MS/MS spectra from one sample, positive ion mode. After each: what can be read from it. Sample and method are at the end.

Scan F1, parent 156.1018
156.1019 (100, precursor), 112.0756 (41, C6H10NO+ loss of C2H4O), 138.0913 (38, C8H12NO+ loss of H2O), 110.0963 (27, C7H12N+ loss of CH2O2), 110.0711 (11), 84.0808 (6, C5H10N+ loss of C3H4O2), 69.0703 (4, C5H9+ loss of C3H5NO2), 72.0812 (3, C4H10N+ loss of C4H4O2)
Interpretation: The ion is C8H14NO2+. (p = 0.99). Retention 0.7 min.

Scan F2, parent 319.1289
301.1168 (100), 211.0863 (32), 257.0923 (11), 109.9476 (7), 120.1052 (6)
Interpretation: No confident match or formula. Retention 0.7 min.

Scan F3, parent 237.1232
175.1230 (100, C11H15N2+ loss of CH2O3), 148.1119 (95, C10H14N+ loss of C2H3NO3), 192.0655 (25, C10H10NO3+ loss of C2H7N), 158.0964 (14, C11H12N+ loss of CH5NO3), 84.0807 (14, C5H10N+), 237.1226 (12, precursor), 86.0602 (12, C4H8NO+), 134.0963 (9, C9H12N+), 120.0805 (8, C8H10N+), 105.0696 (7, C8H9+), 83.0601 (7, C4H7N2+), 168.0821 (7), 72.0617 (7), 69.9116 (6), 66.9922 (6)
Interpretation: Ion C12H17N2O3+, likely [M+H]+ of C12H16N2O3; structure open. (p = 0.70). Retention 0.7 min.

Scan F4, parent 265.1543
265.1543 (100, precursor), 165.1021 (24, C9H13N2O+), 105.0696 (8, C8H9+), 55.0546 (6, C4H7+), 101.0593 (5, C5H9O2+), 134.0965 (2, C9H12N+), 116.0701 (2, C5H10NO2+), 96.8816 (1)
Interpretation: Best ion formula, uncertain: C14H21N2O3+. (p = 0.60). Retention 0.7 min.

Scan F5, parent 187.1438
86.0964 (100, C5H12N+), 145.1334 (94, C7H17N2O+ loss of C2H2O), 128.1068 (79, C7H14NO+ loss of C2H5NO), 187.1440 (20, precursor), 170.1537 (17), 57.0703 (8, C4H9+), 72.0445 (8, C3H6NO+), 103.1228 (6, C5H15N2+ loss of C4H4O2), 114.0908 (2)
Interpretation: The ion is C9H19N2O2+. Class: Carboxylic acids and derivatives. Possibly formed in the source. (p = 1.00). Retention 0.7 min.

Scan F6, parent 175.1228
175.1228 (100, precursor), 148.1119 (30, C10H14N+ loss of HCN), 158.0963 (15, C11H12N+ loss of NH3), 94.0650 (8, C6H8N+ loss of C5H7N), 160.0993 (2), 134.0959 (2, C9H12N+ loss of C2H3N), 149.1156 (2), 132.0804 (2, C9H10N+ loss of C2H5N), 143.0728 (1), 120.0805 (1, C8H10N+ loss of C3H5N), 108.0808 (1), 146.0963 (1), 87.0440 (1), 147.0916 (1), 82.0651 (1)
Interpretation: The ion is C11H15N2+. Possibly formed in the source. (p = 0.97). Retention 0.7 min.

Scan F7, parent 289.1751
289.1751 (100, precursor), 101.0597 (21, C5H9O2+), 100.0756 (5, C5H10NO+), 187.0580 (5), 189.1233 (5, C8H17N2O3+), 55.0547 (3, C4H7+), 118.0858 (3, C5H12NO2+), 83.0492 (1, C5H7O+), 216.9458 (1), 90.9475 (1), 198.9354 (1), 252.8320 (1)
Interpretation: The ion is C13H25N2O5+. (p = 1.00). Retention 0.7 min.

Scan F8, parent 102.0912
102.0912 (100, precursor), 57.0703 (58, C4H9+ loss of CH3NO), 84.0808 (19, C5H10N+ loss of H2O), 97.0076 (16), 85.0648 (7, C5H9O+ loss of NH3), 73.0524 (5), 67.0544 (4, C5H7+ loss of H2O + NH3), 57.0339 (4, C3H5O+ loss of C2H7N), 84.9598 (4), 78.9970 (3), 74.0602 (2, C3H8NO+ loss of C2H4), 72.9372 (2), 84.0444 (2), 56.0499 (2), 53.0390 (1), 60.9868 (1)
Interpretation: The ion is C5H12NO+. (p = 1.00). Retention 0.7 min.

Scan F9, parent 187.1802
86.0964 (100, C5H12N+), 187.1803 (45, precursor), 170.1538 (28, C10H20NO+ loss of NH3), 145.1333 (26, C7H17N2O+ loss of C3H6), 128.1069 (16, C7H14NO+ loss of C3H9N), 57.0703 (10, C4H9+), 103.1225 (10, C5H15N2+ loss of C5H8O), 85.0648 (7, C5H9O+), 170.0629 (3), 69.0703 (3), 88.0219 (2), 114.0913 (2)
Interpretation: Ion C10H23N2O+, likely [M+H]+ of C10H22N2O; structure open. (p = 0.96). Retention 0.8 min.
Possible structures for C10H22N2O [M+H]+ (probability): 0.06 C5:0 Cadaverine, CCCCC(=O)NCCCCCN (in silico) | 0.05 N-(5-aminopentyl)-3-methylbutanamide, CC(C)CC(=O)NCCCCCN (in silico) | 0.89 none of these

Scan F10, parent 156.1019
156.1020 (100, precursor), 138.0912 (16, C8H12NO+ loss of H2O), 69.0702 (16, C5H9+ loss of C3H5NO2), 95.0854 (13, C7H11+ loss of CH3NO2), 126.0914 (8, C7H12NO+ loss of CH2O), 110.0600 (7, C6H8NO+ loss of C2H6O), 113.9636 (6), 97.0648 (6, C6H9O+ loss of C2H5NO), 110.0963 (5, C7H12N+ loss of CH2O2), 142.9674 (4), 128.1072 (4, C7H14NO+ loss of CO), 139.0751 (4, C8H11O2+ loss of NH3), 98.0964 (4, C6H12N+ loss of C2H2O2), 104.8517 (3), 111.0806 (3, C7H11O+ loss of CH3NO), 63.9622 (3), 52.0622 (3)
Interpretation: The ion is C8H14NO2+. (p = 0.99). Retention 1.2 min.

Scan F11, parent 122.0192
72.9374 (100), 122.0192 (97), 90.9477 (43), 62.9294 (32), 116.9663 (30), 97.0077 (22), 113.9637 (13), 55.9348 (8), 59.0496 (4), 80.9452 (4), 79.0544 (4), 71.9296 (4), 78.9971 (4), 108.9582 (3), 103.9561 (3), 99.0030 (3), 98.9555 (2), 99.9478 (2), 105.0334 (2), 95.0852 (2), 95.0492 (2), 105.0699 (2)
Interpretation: Unknown. Retention 1.2 min.

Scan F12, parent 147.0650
103.0388 (100, C4H7O3+ loss of C2H4O), 123.9641 (18), 128.9510 (17), 119.0853 (11), 72.0810 (5), 91.0543 (4), 64.9276 (4), 88.9684 (3), 124.0153 (3), 81.0696 (2)
Interpretation: The ion is C6H11O4+. (p = 0.91). Retention 1.5 min.

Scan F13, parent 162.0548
162.0549 (100, precursor), 134.0601 (11, C8H8NO+ loss of CO), 144.0441 (11, C9H6NO+ loss of H2O), 116.0495 (5, C8H6N+ loss of CH2O2), 87.0442 (2), 84.9598 (2), 91.0539 (1, C7H7+ loss of C2HNO2)
Interpretation: Ion C9H8NO2+, likely [M+H]+ of C9H7NO2; structure open. (p = 0.91). Retention 1.7 min.

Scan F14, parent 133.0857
89.0597 (100, C4H9O2+ loss of C2H4O), 92.9003 (13), 72.9373 (6), 105.0704 (5), 74.9376 (4), 123.9641 (4), 133.0852 (4), 90.0624 (3), 110.9116 (3), 68.9350 (3), 115.0534 (3), 118.0580 (2), 90.9478 (2), 65.0247 (2), 70.9729 (2)
Interpretation: The ion is C6H13O3+. Possibly formed in the source. (p = 0.98). Retention 1.7 min.

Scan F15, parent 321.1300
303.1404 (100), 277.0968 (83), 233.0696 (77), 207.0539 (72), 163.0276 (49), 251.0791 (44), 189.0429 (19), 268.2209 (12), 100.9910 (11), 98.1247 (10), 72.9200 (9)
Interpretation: No confident match or formula. Retention 1.7 min.

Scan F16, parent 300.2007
89.0596 (100, C4H9O2+), 133.0861 (49), 283.1747 (24, C12H27O7+ loss of NH3), 177.1121 (12), 94.1245 (5), 64.9633 (4), 61.0703 (4)
Interpretation: [M+NH4]+ of C12H26O7: Hexaethylene glycol, OCCOCCOCCOCCOCCOCCO. (p = 0.93). Retention 1.8 min.
Possible structures for C12H26O7 [M+NH4]+ (probability): 0.93 Hexaethylene glycol, OCCOCCOCCOCCOCCOCCO | 0.07 none of these

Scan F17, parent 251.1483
87.0441 (100, C4H7O2+), 89.0596 (73, C4H9O2+), 131.0701 (34, C6H11O3+), 59.0495 (22, C3H7O+), 103.0752 (17, C5H11O2+), 133.0858 (14), 175.0960 (7, C8H15O4+ loss of C3H8O2), 177.1120 (2)
Interpretation: Ion C11H23O6+, likely [M+H]+ of C11H22O6; structure open. (p = 0.98). Retention 1.8 min.
Possible structures for C11H22O6 [M+H]+ (probability): 0.15 methyl 3-[2-[2-(2-methoxyethoxy)ethoxy]ethoxy]propanoate, COCCOCCOCCOCCC(=O)OC | 0.85 none of these

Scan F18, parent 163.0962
87.0440 (100, C4H7O2+ loss of C3H8O2), 59.0496 (35, C3H7O+), 89.0597 (30, C4H9O2+ loss of C3H6O2), 103.0752 (11, C5H11O2+ loss of C2H4O2), 113.9634 (3), 77.0599 (2)
Interpretation: Ion C7H15O4+, likely [M+H]+ of C7H14O4; structure open. (p = 0.95). Retention 1.9 min.

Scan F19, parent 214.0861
168.0807 (100, C12H10N+ loss of CH2O2), 154.0651 (39, C11H8N+ loss of C2H4O2), 214.0864 (24, precursor), 196.0751 (11, C13H10NO+ loss of H2O), 169.0881 (10), 172.0756 (8, C11H10NO+ loss of C2H2O), 84.9598 (6), 170.0961 (5, C12H12N+ loss of CO2), 158.9279 (3), 176.9381 (3), 167.0732 (2)
Interpretation: The ion is C13H12NO2+. (p = 1.00). Retention 1.9 min.

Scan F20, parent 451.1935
124.9998 (100, C2H6O4P+), 89.0598 (86, C4H9O2+), 169.0260 (34, C4H10O5P+), 133.0861 (33), 451.1944 (14, precursor), 351.2346 (7), 177.1110 (7), 260.9655 (6), 91.0754 (6, C4H11O2+), 76.9086 (5), 58.0217 (5), 53.9161 (5)
Interpretation: Ion C16H36O12P+, likely [M+H]+ of C16H35O12P; structure open. Class: Organic phosphoric acids and derivatives. (p = 0.92). Retention 2.0 min.
Possible structures for C16H35O12P [M+H]+ (probability): 0.10 O=P(O)(O)OCCOCCOCCOCCOCCOCCOCCOCCO (in silico) | 0.06 O=P(O)(OCCOCCOCCOCCO)OCCOCCOCCOCCO (in silico) | 0.84 none of these

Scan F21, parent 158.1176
158.1175 (100, precursor), 97.0648 (46, C6H9O+ loss of C2H7NO), 69.0702 (18, C5H9+ loss of C3H7NO2), 97.1011 (11, C7H13+ loss of CH3NO2), 55.0547 (7, C4H7+), 140.1069 (4, C8H14NO+ loss of H2O), 70.0654 (3, C4H8N+ loss of C4H8O2), 143.0727 (2), 112.1119 (2, C7H14N+ loss of CH2O2), 98.0682 (2), 95.0855 (2), 125.0024 (2), 83.0492 (1)
Interpretation: The ion is C8H16NO2+. (p = 1.00). Retention 2.0 min.

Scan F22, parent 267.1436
89.0598 (100, C4H9O2+), 73.0287 (94, C3H5O2+), 133.0859 (35), 220.1331 (8), 217.1430 (5), 100.0005 (5), 216.0524 (4), 195.9459 (4), 64.9067 (4), 52.0621 (3)
Interpretation: Ion C11H23O7+, likely [M+H]+ of C11H22O7; structure open. Class: Carboxylic acids and derivatives. (p = 0.97). Retention 2.1 min.
Possible structures for C11H22O7 [M+H]+ (probability): 0.22 O=COCCOCCOCCOCCOCCO (in silico) | 0.78 none of these

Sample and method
Organism or sample type: Homo sapiens
Mass spectrometer: Q Exactive
Time: visit 2
Treatment: baseline (normal sleep)
Material: stool
Extract: ethanol-water (9:1)
Method: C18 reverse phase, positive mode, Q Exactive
Data set: ONR Primary - Stool
MassIVE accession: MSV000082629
